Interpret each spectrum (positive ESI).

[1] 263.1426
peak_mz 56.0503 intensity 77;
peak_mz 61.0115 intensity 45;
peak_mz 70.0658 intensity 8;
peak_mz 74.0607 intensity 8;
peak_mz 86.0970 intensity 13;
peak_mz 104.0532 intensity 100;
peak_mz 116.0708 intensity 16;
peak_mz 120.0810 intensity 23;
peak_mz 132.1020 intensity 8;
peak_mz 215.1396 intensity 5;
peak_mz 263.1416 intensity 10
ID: Ion C11H23N2O3S+, likely [M+H]+ of C11H22N2O3S; structure open. Likely class: Carboxylic acids and derivatives. Confidence 0.97. Collision energy 27.5.
Candidates for C11H22N2O3S [M+H]+, with the chance of each: 30% methionylisoleucine, CCC(C)C(NC(=O)C(N)CCSC)C(=O)O | 17% Met-Leu, CSCCC(N)C(=O)NC(CC(C)C)C(=O)O | 53% not listed
Peaks: 56.0503: C3H6N+ | 61.0115: C2H5S+ | 70.0658: C4H8N+ | 74.0607: C3H8NO+ | 86.0970: C5H12N+ | 104.0532: C4H10NS+ | 116.0708: C5H10NO2+ | 120.0810: C8H10N+ | 132.1020: C6H14NO2+ | 215.1396: C10H19N2O3+ | 263.1416: precursor

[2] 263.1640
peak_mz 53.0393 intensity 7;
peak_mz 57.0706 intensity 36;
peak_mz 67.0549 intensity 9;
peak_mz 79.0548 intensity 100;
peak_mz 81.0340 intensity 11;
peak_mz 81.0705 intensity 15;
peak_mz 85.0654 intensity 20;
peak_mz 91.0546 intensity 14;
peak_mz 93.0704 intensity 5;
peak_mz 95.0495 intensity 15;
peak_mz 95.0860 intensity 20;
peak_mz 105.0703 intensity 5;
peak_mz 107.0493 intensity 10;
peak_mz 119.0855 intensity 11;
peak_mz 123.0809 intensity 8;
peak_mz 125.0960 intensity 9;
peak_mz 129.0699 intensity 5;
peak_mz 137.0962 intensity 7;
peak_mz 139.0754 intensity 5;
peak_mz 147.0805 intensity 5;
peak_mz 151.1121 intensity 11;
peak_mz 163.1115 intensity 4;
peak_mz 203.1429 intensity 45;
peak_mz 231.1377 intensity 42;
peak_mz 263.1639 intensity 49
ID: The ion is C16H23O3+. Confidence 0.99. Collision energy 27.5.
Peaks: 53.0393: C4H5+ | 57.0706: C4H9+ | 67.0549: C5H7+ | 79.0548: C6H7+ | 81.0340: C5H5O+ | 81.0705: C6H9+ | 85.0654: C5H9O+ | 91.0546: C7H7+ | 93.0704: C7H9+ | 95.0495: C6H7O+ | 95.0860: C7H11+ | 105.0703: C8H9+ | 107.0493: C7H7O+ | 119.0855: C9H11+ | 123.0809: C8H11O+ | 125.0960: C8H13O+ | 129.0699: C10H9+ | 137.0962: C9H13O+ | 139.0754: C8H11O2+ | 147.0805: C10H11O+ | 151.1121: C10H15O+ | 163.1115: C11H15O+ | 203.1429: C14H19O+ | 231.1377: C15H19O2+ | 263.1639: precursor

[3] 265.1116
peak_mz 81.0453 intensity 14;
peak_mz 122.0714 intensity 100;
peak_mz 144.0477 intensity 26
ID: The ion is C12H17N4OS+. Likely class: Diazines. Confidence 1.00. Collision energy 27.5.
Peaks: 81.0453: C4H5N2+ | 122.0714: C6H8N3+ | 144.0477: C6H10NOS+

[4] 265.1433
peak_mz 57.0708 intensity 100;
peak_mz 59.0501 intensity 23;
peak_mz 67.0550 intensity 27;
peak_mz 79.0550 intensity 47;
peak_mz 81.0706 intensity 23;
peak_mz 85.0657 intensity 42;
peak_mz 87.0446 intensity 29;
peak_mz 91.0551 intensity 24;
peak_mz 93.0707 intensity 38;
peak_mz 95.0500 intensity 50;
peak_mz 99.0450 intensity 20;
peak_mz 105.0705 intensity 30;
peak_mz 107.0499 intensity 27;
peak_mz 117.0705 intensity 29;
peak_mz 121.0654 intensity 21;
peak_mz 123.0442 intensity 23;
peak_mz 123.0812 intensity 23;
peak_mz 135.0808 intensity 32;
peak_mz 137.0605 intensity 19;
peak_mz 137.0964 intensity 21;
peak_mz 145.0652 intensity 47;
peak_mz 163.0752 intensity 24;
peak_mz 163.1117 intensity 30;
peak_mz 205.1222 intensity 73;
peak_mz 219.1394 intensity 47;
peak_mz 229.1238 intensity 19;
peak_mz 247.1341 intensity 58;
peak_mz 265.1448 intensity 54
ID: The ion is C15H21O4+. Confidence 1.00. Collision energy 27.5.
Peaks: 57.0708: C4H9+ | 59.0501: C3H7O+ | 67.0550: C5H7+ | 79.0550: C6H7+ | 81.0706: C6H9+ | 85.0657: C5H9O+ | 87.0446: C4H7O2+ | 91.0551: C7H7+ | 93.0707: C7H9+ | 95.0500: C6H7O+ | 99.0450: C5H7O2+ | 105.0705: C8H9+ | 107.0499: C7H7O+ | 117.0705: C9H9+ | 121.0654: C8H9O+ | 123.0442: C7H7O2+ | 123.0812: C8H11O+ | 135.0808: C9H11O+ | 137.0605: C8H9O2+ | 137.0964: C9H13O+ | 145.0652: C10H9O+ | 163.0752: C10H11O2+ | 163.1117: C11H15O+ | 205.1222: C13H17O2+ | 247.1341: C15H19O3+ | 265.1448: precursor

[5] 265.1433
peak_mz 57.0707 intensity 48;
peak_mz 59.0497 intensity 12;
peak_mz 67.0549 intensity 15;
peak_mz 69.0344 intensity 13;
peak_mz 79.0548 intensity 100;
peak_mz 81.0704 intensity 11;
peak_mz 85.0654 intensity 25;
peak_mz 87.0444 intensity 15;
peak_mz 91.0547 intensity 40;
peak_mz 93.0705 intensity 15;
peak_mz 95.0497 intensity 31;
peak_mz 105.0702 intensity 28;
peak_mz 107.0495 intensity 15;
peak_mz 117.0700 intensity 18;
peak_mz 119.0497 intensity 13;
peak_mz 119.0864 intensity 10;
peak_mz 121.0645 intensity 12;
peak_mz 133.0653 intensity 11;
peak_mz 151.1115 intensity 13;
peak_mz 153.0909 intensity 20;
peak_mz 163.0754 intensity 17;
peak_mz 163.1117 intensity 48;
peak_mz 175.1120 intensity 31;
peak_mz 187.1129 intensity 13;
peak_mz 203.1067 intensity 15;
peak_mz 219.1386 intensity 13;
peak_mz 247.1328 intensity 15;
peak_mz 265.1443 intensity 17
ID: The ion is C15H21O4+. Confidence 0.99. Collision energy 27.5.
Peaks: 57.0707: C4H9+ | 59.0497: C3H7O+ | 67.0549: C5H7+ | 69.0344: C4H5O+ | 79.0548: C6H7+ | 81.0704: C6H9+ | 85.0654: C5H9O+ | 87.0444: C4H7O2+ | 91.0547: C7H7+ | 93.0705: C7H9+ | 95.0497: C6H7O+ | 105.0702: C8H9+ | 107.0495: C7H7O+ | 117.0700: C9H9+ | 119.0497: C8H7O+ | 119.0864: C9H11+ | 121.0645: C8H9O+ | 133.0653: C9H9O+ | 151.1115: C10H15O+ | 153.0909: C9H13O2+ | 163.0754: C10H11O2+ | 163.1117: C11H15O+ | 175.1120: C12H15O+ | 187.1129: C13H15O+ | 203.1067: C13H15O2+ | 219.1386: C14H19O2+ | 247.1328: C15H19O3+ | 265.1443: precursor

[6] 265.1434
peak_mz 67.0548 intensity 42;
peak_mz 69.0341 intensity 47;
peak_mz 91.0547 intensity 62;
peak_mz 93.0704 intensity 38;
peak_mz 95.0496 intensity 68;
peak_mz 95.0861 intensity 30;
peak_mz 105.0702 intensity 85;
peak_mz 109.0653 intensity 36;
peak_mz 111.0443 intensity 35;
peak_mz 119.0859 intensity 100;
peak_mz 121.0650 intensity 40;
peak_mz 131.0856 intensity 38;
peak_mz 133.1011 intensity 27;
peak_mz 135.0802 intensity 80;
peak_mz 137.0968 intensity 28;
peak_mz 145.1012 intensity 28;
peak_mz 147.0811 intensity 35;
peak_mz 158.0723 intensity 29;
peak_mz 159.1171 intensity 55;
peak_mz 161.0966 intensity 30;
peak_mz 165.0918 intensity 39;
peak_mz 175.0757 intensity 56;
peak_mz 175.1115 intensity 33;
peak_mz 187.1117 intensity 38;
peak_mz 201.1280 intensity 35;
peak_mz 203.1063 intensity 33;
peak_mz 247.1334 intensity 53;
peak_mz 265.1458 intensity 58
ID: Unassigned. Collision energy 27.5.

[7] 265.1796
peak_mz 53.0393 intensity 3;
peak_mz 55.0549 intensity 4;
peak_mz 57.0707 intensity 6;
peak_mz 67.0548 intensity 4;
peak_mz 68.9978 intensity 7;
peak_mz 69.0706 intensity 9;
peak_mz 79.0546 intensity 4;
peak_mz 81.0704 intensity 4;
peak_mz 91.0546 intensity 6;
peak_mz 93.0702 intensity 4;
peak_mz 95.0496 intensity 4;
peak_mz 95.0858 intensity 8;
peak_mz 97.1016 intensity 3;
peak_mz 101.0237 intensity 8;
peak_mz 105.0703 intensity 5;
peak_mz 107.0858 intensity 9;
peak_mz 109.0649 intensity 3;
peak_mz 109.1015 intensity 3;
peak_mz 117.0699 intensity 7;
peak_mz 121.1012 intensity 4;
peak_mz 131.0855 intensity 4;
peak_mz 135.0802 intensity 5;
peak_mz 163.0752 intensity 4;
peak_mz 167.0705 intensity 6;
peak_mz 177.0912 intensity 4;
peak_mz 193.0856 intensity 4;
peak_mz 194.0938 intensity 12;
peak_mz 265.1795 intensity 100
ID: Ion C16H25O3+, likely [M+H]+ of C16H24O3; structure open. Confidence 0.90. Collision energy 27.5.
Candidates for C16H24O3 [M+H]+, with the chance of each: 36% Fusolanone A, CCC(C)CC(C)C=C(C)c1cc(=O)cc(OC)o1 | 4% Fusariumin D, CCC(C)CC(C)C=C(C)C1=CC(=CC(=O)OC)O1 | 60% not listed
Peaks: 53.0393: C4H5+ | 55.0549: C4H7+ | 57.0707: C4H9+ | 67.0548: C5H7+ | 68.9978: C3HO2+ | 69.0706: C5H9+ | 79.0546: C6H7+ | 81.0704: C6H9+ | 91.0546: C7H7+ | 93.0702: C7H9+ | 95.0496: C6H7O+ | 95.0858: C7H11+ | 97.1016: C7H13+ | 101.0237: C4H5O3+ | 105.0703: C8H9+ | 107.0858: C8H11+ | 109.0649: C7H9O+ | 109.1015: C8H13+ | 117.0699: C9H9+ | 121.1012: C9H13+ | 131.0855: C10H11+ | 135.0802: C9H11O+ | 163.0752: C10H11O2+ | 167.0705: C9H11O3+ | 177.0912: C11H13O2+ | 193.0856: C11H13O3+ | 194.0938: C11H14O3+• | 265.1795: precursor

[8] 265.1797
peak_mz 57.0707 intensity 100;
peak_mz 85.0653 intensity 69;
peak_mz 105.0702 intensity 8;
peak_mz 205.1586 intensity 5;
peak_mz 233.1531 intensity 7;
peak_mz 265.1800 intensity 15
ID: The ion is C16H25O3+. Confidence 1.00. Collision energy 27.5.
Peaks: 57.0707: C4H9+ | 85.0653: C5H9O+ | 105.0702: C8H9+ | 205.1586: C14H21O+ | 233.1531: C15H21O2+ | 265.1800: precursor

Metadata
Study organism: Ginkgo biloba
MS platform: Q Exactive
Title: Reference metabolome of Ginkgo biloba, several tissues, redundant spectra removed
